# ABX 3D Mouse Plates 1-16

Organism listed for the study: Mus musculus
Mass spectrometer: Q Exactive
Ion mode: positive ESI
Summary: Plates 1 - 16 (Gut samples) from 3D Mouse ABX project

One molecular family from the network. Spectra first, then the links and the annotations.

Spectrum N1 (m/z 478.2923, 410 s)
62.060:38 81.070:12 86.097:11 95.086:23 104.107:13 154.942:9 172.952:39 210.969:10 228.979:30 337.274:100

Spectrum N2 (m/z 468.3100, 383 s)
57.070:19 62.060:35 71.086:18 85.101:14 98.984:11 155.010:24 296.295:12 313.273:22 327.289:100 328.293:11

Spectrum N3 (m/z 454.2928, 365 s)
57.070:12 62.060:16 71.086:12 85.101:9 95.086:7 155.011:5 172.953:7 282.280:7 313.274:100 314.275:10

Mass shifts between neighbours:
N2 = N3 +CH2 (14.017)
N1 = N3 +C2 (24.000)

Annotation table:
N3: Level 3: LPE 16:0 | C21H44NO7P | [M+H]+.
N2: Ion formula C22H47NO7P+; adduct and structure open.
N1: lysophosphatidylethanolamine; LPE 18:2; C23H44NO7P; [M+H]+.
